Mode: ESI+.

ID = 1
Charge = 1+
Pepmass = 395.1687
173.096;29[C12H13O+] 199.111;27[C14H15O+] 201.090;30[C13H13O2+] 215.106;40[C14H15O2+] 229.121;41[C15H17O2+] 243.100;39[C15H15O3+]
243.137;30[C16H19O2+] 257.116;48[C16H17O3+] 271.132;32[C17H19O3+] 275.127;36[C16H19O4+] 285.111;44[C17H17O4+] 289.143;33[C17H21O4+]
303.122;44[C17H19O5+ loss of C3H8O3] 317.137;57[C18H21O5+ loss of C2H6O3] 335.148;40[C18H23O6+ loss of C2H4O2] 345.132;31[C19H21O6+ loss of CH6O2] 363.142;51[C19H23O7+ loss of CH4O] 395.167;100[C20H27O8+ precursor]
Assignment: Ion C20H27O8+, likely [M+H]+ of C20H26O8; structure open. Estimated probability 0.95. Retention 8.3 min.

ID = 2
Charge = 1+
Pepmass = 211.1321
81.070;15[C6H9+] 91.054;14[C7H7+] 93.069;11[C7H9+] 95.049;100[C6H7O+] 97.064;17[C6H9O+] 105.069;17[C8H9+]
107.085;11[C8H11+] 109.064;15[C7H9O+] 119.085;12[C9H11+ loss of C3H8O3] 133.101;32[C10H13+ loss of C2H6O3] 135.080;13[C9H11O+ loss of C3H8O2] 137.096;18[C9H13O+ loss of C3H6O2]
147.116;13[C11H15+ loss of CH2O2 + H2O] 151.075;14[C9H11O2+ loss of C3H8O] 151.111;36[C10H15O+ loss of C2H4O2] 179.106;25[C11H15O2+ loss of CH4O] 193.122;23[C12H17O2+ loss of H2O] 211.131;27[C12H19O3+ precursor]
Assignment: The ion is C12H19O3+. Estimated probability 1.00. Retention 8.3 min.

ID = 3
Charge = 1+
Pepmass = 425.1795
203.106;31[C13H15O2+] 213.091;33[C14H13O2+] 227.106;40[C15H15O2+] 231.100;37[C14H15O3+] 241.122;34[C16H17O2+] 255.099;34
259.096;30[C15H15O4+] 259.132;39[C16H19O3+] 273.111;54[C16H17O4+] 287.126;53[C17H19O4+] 301.106;32 301.143;31[C18H21O4+]
315.121;48[C18H19O5+] 333.132;41[C18H21O6+ loss of C3H8O3] 347.149;35[C19H23O6+ loss of C2H6O3] 375.139;36 393.156;33 425.181;100[C21H29O9+ precursor]
Assignment: The ion is C21H29O9+. Estimated probability 1.00. Retention 8.3 min.

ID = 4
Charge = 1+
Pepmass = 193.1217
91.054;16[C7H7+] 93.069;11[C7H9+] 95.049;100[C6H7O+ loss of C6H10O] 105.069;32[C8H9+ loss of C4H8O2] 107.085;12[C8H11+ loss of C4H6O2] 109.064;10[C7H9O+ loss of C5H8O]
119.085;26[C9H11+ loss of C3H6O2] 123.080;10[C8H11O+ loss of C4H6O] 133.064;21[C9H9O+ loss of C3H8O] 133.101;52[C10H13+ loss of C2H4O2] 147.080;11[C10H11O+ loss of C2H6O] 147.116;28[C11H15+ loss of CH2O2]
151.075;10[C9H11O2+ loss of C3H6] 151.111;16[C10H15O+ loss of C2H2O] 161.059;15 165.090;11[C10H13O2+ loss of C2H4] 175.111;16[C12H15O+ loss of H2O] 193.121;41[C12H17O2+ precursor]
Assignment: The ion is C12H17O2+. Estimated probability 1.00. Retention 8.3 min.

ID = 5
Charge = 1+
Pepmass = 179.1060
69.033;17[C4H5O+] 81.070;20[C6H9+ loss of C5H6O2] 91.054;15[C7H7+ loss of C4H8O2] 93.069;9[C7H9+ loss of C4H6O2] 95.085;11[C7H11+ loss of C4H4O2] 105.069;20[C8H9+ loss of C3H6O2]
107.085;16[C8H11+ loss of C3H4O2] 109.064;14[C7H9O+ loss of C4H6O] 109.101;13[C8H13+ loss of C3H2O2] 119.085;29[C9H11+ loss of C2H4O2] 123.080;10[C8H11O+ loss of C3H4O] 123.116;19[C9H15+ loss of C2O2]
133.101;42[C10H13+ loss of CH2O2] 137.096;36[C9H13O+ loss of C2H2O] 151.075;8[C9H11O2+ loss of C2H4] 151.111;100[C10H15O+ loss of CO] 161.095;15[C11H13O+ loss of H2O] 179.106;56[C11H15O2+ precursor]
Assignment: The ion is C11H15O2+. Estimated probability 1.00. Retention 8.3 min.

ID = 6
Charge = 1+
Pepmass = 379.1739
199.111;27[C14H15O+] 213.091;25[C14H13O2+] 227.106;35[C15H15O2+] 231.100;26[C14H15O3+] 241.121;43[C16H17O2+] 245.116;35[C15H17O3+]
255.138;28[C17H19O2+] 259.095;28[C15H15O4+] 259.132;36[C16H19O3+] 269.116;31[C17H17O3+] 273.147;28[C17H21O3+] 287.127;41[C17H19O4+ loss of C3H8O3]
301.142;51[C18H21O4+ loss of C2H6O3] 319.153;43[C18H23O5+ loss of C2H4O2] 329.137;29[C19H21O5+ loss of CH6O2] 333.168;27[C19H25O5+ loss of CH2O2] 347.148;46[C19H23O6+ loss of CH4O] 379.172;100[C20H27O7+ precursor]
Assignment: Ion C20H27O7+, likely [M+H]+ of C20H26O7; structure open. Estimated probability 0.96. Retention 8.3 min.

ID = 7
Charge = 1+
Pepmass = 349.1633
173.095;27[C12H13O+] 187.111;25[C13H15O+] 201.090;28[C13H13O2+] 201.126;25[C14H17O+] 211.111;28[C15H15O+] 215.106;35[C14H15O2+]
229.085;29[C14H13O3+] 229.121;49[C15H17O2+] 243.100;29[C15H15O3+] 243.137;42[C16H19O2+] 257.116;39[C16H17O3+ loss of C3H8O3] 271.132;43[C17H19O3+ loss of C2H6O3]
289.106;33[C16H17O5+ loss of C3H8O] 289.142;54[C17H21O4+ loss of C2H4O2] 303.158;27[C18H23O4+ loss of CH2O2] 317.137;43[C18H21O5+ loss of CH4O] 331.152;27[C19H23O5+ loss of H2O] 349.162;100[C19H25O6+ precursor]
Assignment: The ion is C19H25O6+. Estimated probability 1.00. Retention 8.3 min.

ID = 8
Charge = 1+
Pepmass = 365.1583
171.116;24[C13H15+] 173.096;21[C12H13O+] 185.096;27[C13H13O+] 199.111;31[C14H15O+] 203.106;28[C13H15O2+] 213.091;28[C14H13O2+]
217.121;27[C14H17O2+] 227.106;39[C15H15O2+] 231.100;30[C14H15O3+] 231.137;25[C15H19O2+] 241.121;27[C16H17O2+] 245.116;44[C15H17O3+]
259.132;34[C16H19O3+] 273.111;39[C16H17O4+ loss of C3H8O3] 287.126;48[C17H19O4+ loss of C2H6O3] 305.137;42[C17H21O5+ loss of C2H4O2] 333.132;36[C18H21O6+ loss of CH4O] 365.156;100[C19H25O7+ precursor]
Assignment: The ion is C19H25O7+. Estimated probability 1.00. Retention 8.3 min.

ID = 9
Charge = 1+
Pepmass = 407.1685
199.112;14[C14H15O+] 227.106;18[C15H15O2+] 241.121;19[C16H17O2+] 255.101;18[C16H15O3+] 255.137;15[C17H19O2+] 269.116;27[C17H17O3+]
283.132;14[C18H19O3+] 287.127;24[C17H19O4+] 297.111;19[C18H17O4+] 297.147;13[C19H21O3+] 301.142;23[C18H21O4+] 315.121;18[C18H19O5+ loss of C3H8O3]
315.158;14[C19H23O4+ loss of C2H4O4] 329.137;25[C19H21O5+ loss of C2H6O3] 329.174;15[C20H25O4+ loss of CH2O4] 347.147;21[C19H23O6+ loss of C2H4O2] 375.142;24[C20H23O7+ loss of CH4O] 407.167;100[C21H27O8+ precursor]
Assignment: Ion C21H27O8+, likely [M+H]+ of C21H26O8; structure open. Estimated probability 0.82. Retention 8.3 min.

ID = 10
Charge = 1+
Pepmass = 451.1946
109.064;63[C7H9O+] 225.126;55[C16H17O+] 239.106;55[C16H15O2+] 253.124;67 271.132;66[C17H19O3+] 281.116;63
285.111;61[C17H17O4+] 295.132;55 299.127;97[C18H19O4+] 313.142;77[C19H21O4+] 323.126;70[C20H19O4+] 327.121;62
331.153;57[C19H23O5+] 341.137;74[C20H21O5+] 359.147;100[C20H23O6+ loss of C3H8O3] 373.164;79[C21H25O6+ loss of C2H6O3] 401.158;77[C22H25O7+ loss of CH6O2] 419.173;82
Assignment: The ion is C23H31O9+. Estimated probability 0.94. Retention 8.3 min.

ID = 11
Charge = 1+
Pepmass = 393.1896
213.091;50 227.106;76[C15H15O2+] 241.121;64[C16H17O2+] 245.116;50[C15H17O3+] 255.100;59 255.137;72[C17H19O2+]
273.111;72[C16H17O4+] 273.147;53[C17H21O3+] 283.131;62[C18H19O3+] 287.127;62[C17H19O4+] 301.142;65[C18H21O4+ loss of C3H8O3] 315.120;61
315.158;75[C19H23O4+ loss of C2H6O3] 333.131;58[C18H21O6+ loss of C3H8O] 333.169;60[C19H25O5+ loss of C2H4O2] 361.126;54 361.164;58[C20H25O6+ loss of CH4O] 393.189;100[C21H29O7+ precursor]
Assignment: Ion C21H29O7+, likely [M+H]+ of C21H28O7; structure open. Estimated probability 0.74. Retention 8.3 min.

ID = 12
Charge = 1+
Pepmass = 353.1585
145.101;39[C11H13+] 159.080;41[C11H11O+] 173.095;58[C12H13O+] 177.090;38[C11H13O2+] 187.111;43[C13H15O+] 201.090;54[C13H13O2+]
205.121;39[C13H17O2+] 215.106;69[C14H15O2+] 219.100;44[C13H15O3+] 233.116;68[C14H17O3+] 243.101;52[C15H15O3+] 247.131;47[C15H19O3+]
261.111;68[C15H17O4+ loss of C3H8O3] 275.127;75[C16H19O4+ loss of C2H6O3] 279.122;40[C15H19O5+ loss of C3H6O2] 293.138;57[C16H21O5+ loss of C2H4O2] 321.132;53[C17H21O6+ loss of CH4O] 353.157;100[C18H25O7+ precursor]
Assignment: Ion C18H25O7+, likely [M+H]+ of C18H24O7; structure open. Estimated probability 0.87. Retention 8.4 min.

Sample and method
Source given for the study: environmental samples
Material: algae extract 45% in marine DOM
Extract: PPL solid-phase extraction
Method: laboratory 16
Data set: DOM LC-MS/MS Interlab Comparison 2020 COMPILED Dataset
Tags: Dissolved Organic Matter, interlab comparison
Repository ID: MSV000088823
